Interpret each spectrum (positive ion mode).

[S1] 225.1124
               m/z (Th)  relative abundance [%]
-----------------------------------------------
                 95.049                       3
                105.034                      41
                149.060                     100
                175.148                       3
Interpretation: Composition C12H17O4+; not identified further. Eluted at 7.7 min.
Peak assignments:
  105.034 = C7H5O+
  149.060 = C9H9O2+ (loss of C3H8O2)

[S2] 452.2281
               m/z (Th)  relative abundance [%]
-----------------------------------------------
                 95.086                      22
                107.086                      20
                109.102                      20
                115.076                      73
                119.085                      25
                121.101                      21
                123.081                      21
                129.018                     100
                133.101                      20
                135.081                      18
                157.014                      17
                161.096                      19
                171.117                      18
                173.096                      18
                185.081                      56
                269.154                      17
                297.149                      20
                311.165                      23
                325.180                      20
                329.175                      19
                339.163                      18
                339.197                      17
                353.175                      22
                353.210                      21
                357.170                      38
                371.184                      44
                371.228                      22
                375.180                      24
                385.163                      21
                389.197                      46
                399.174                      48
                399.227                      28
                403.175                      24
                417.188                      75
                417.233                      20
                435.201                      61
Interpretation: Composition C23H34NO8+; not identified further. Eluted at 7.7 min.
Peak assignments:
  95.086 = C7H11+
  107.086 = C8H11+
  109.102 = C8H13+
  115.076 = C6H11O2+
  119.085 = C9H11+
  121.101 = C9H13+
  123.081 = C8H11O+
  129.018 = C5H5O4+
  133.101 = C10H13+
  135.081 = C9H11O+
  157.014 = C6H5O5+
  161.096 = C11H13O+
  171.117 = C13H15+
  173.096 = C12H13O+
  185.081 = C9H13O4+
  269.154 = C18H21O2+
  311.165 = C20H23O3+
  325.180 = C21H25O3+
  329.175 = C20H25O4+
  339.197 = C22H27O3+
  353.175 = C22H25O4+ (loss of CH9NO4)
  357.170 = C21H25O5+ (loss of C2H9NO3)
  375.180 = C21H27O6+ (loss of C2H7NO2)
  389.197 = C22H29O6+ (loss of CH5NO2)
  399.227 = C20H33NO7+•
  403.175 = C22H27O7+ (loss of CH7NO)
  435.201 = C23H31O8+ (loss of NH3)

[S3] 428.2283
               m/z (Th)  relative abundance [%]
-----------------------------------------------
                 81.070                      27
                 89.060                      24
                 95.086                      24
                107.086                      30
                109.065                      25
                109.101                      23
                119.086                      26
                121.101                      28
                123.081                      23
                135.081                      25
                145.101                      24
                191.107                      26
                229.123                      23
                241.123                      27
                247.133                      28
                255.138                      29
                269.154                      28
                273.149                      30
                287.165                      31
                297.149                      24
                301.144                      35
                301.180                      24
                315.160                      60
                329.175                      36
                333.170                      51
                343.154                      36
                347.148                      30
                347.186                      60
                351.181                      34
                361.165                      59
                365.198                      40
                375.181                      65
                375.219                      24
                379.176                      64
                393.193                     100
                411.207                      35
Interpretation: Ion C21H34NO8+, likely [M+NH4]+ of C21H30O8; structure open. Eluted at 7.7 min.
Peak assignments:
  81.070 = C6H9+
  89.060 = C4H9O2+
  95.086 = C7H11+
  107.086 = C8H11+
  109.065 = C7H9O+
  109.101 = C8H13+
  119.086 = C9H11+
  121.101 = C9H13+
  123.081 = C8H11O+
  135.081 = C9H11O+
  145.101 = C11H13+
  191.107 = C12H15O2+
  229.123 = C15H17O2+
  247.133 = C15H19O3+
  269.154 = C18H21O2+
  287.165 = C18H23O3+
  297.149 = C19H21O3+
  301.144 = C18H21O4+
  301.180 = C19H25O3+
  315.160 = C19H23O4+
  329.175 = C20H25O4+ (loss of CH9NO4)
  333.170 = C19H25O5+ (loss of C2H9NO3)
  343.154 = C20H23O5+ (loss of CH11NO3)
  347.148 = C19H23O6+ (loss of C2H11NO2)
  347.186 = C20H27O5+ (loss of CH7NO3)
  351.181 = C19H27O6+ (loss of C2H7NO2)
  361.165 = C20H25O6+ (loss of CH9NO2)
  375.181 = C21H27O6+ (loss of 2 H2O + NH3)
  379.176 = C20H27O7+ (loss of CH7NO)
  393.193 = C21H29O7+ (loss of H2O + NH3)

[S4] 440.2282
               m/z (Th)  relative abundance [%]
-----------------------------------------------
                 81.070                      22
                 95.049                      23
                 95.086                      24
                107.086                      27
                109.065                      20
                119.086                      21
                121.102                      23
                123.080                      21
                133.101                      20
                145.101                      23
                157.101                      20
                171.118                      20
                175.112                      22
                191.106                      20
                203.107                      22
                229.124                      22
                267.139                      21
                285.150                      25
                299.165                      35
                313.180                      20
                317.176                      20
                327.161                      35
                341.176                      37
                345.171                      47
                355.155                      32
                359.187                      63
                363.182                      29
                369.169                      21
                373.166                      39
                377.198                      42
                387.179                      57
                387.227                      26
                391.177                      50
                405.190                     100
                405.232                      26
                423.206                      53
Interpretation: Composition C22H34NO8+; not identified further. Eluted at 7.7 min.
Peak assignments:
  81.070 = C6H9+
  95.049 = C6H7O+
  95.086 = C7H11+
  107.086 = C8H11+
  109.065 = C7H9O+
  119.086 = C9H11+
  121.102 = C9H13+
  123.080 = C8H11O+
  133.101 = C10H13+
  145.101 = C11H13+
  157.101 = C12H13+
  171.118 = C13H15+
  175.112 = C12H15O+
  191.106 = C12H15O2+
  203.107 = C13H15O2+
  229.124 = C15H17O2+
  299.165 = C19H23O3+
  313.180 = C20H25O3+
  345.171 = C20H25O5+ (loss of C2H9NO3)
  355.155 = C21H23O5+ (loss of CH11NO3)
  359.187 = C21H27O5+ (loss of CH7NO3)
  369.169 = C22H25O5+ (loss of H9NO3)
  373.166 = C21H25O6+ (loss of CH9NO2)
  387.227 = C19H33NO7+•
  391.177 = C21H27O7+ (loss of CH7NO)
  405.190 = C22H29O7+ (loss of H2O + NH3)

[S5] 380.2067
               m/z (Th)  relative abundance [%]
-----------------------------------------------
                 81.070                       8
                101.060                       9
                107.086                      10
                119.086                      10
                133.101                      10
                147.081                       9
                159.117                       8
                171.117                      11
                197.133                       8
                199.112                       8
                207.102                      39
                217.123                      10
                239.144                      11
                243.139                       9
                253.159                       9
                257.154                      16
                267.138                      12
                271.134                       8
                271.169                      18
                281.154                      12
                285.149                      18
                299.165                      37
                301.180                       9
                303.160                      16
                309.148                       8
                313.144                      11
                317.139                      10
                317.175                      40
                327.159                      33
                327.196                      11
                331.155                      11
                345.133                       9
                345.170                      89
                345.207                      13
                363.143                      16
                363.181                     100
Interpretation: Ion C20H30NO6+, likely [M+NH4]+ of C20H26O6; structure open. Eluted at 7.7 min.
Peak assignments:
  81.070 = C6H9+
  101.060 = C5H9O2+
  107.086 = C8H11+
  119.086 = C9H11+
  133.101 = C10H13+
  147.081 = C10H11O+
  159.117 = C12H15+
  171.117 = C13H15+
  197.133 = C15H17+
  199.112 = C14H15O+
  207.102 = C12H15O3+
  217.123 = C14H17O2+
  239.144 = C17H19O+
  243.139 = C16H19O2+
  253.159 = C18H21O+
  257.154 = C17H21O2+
  267.138 = C18H19O2+
  271.134 = C17H19O3+
  271.169 = C18H23O2+
  281.154 = C19H21O2+ (loss of CH9NO4)
  285.149 = C18H21O3+ (loss of C2H9NO3)
  299.165 = C19H23O3+ (loss of CH7NO3)
  301.180 = C19H25O3+ (loss of CH5NO3)
  303.160 = C18H23O4+ (loss of C2H7NO2)
  309.148 = C20H21O3+ (loss of H9NO3)
  313.144 = C19H21O4+ (loss of CH9NO2)
  317.139 = C18H21O5+ (loss of C2H9NO)
  317.175 = C19H25O4+ (loss of CH5NO2)
  327.159 = C20H23O4+ (loss of 2 H2O + NH3)
  331.155 = C19H23O5+ (loss of CH7NO)
  345.170 = C20H25O5+ (loss of H2O + NH3)
  363.181 = C20H27O6+ (loss of NH3)

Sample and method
Source given for the study: environmental samples
Mass spectrometer: Q Exactive
Study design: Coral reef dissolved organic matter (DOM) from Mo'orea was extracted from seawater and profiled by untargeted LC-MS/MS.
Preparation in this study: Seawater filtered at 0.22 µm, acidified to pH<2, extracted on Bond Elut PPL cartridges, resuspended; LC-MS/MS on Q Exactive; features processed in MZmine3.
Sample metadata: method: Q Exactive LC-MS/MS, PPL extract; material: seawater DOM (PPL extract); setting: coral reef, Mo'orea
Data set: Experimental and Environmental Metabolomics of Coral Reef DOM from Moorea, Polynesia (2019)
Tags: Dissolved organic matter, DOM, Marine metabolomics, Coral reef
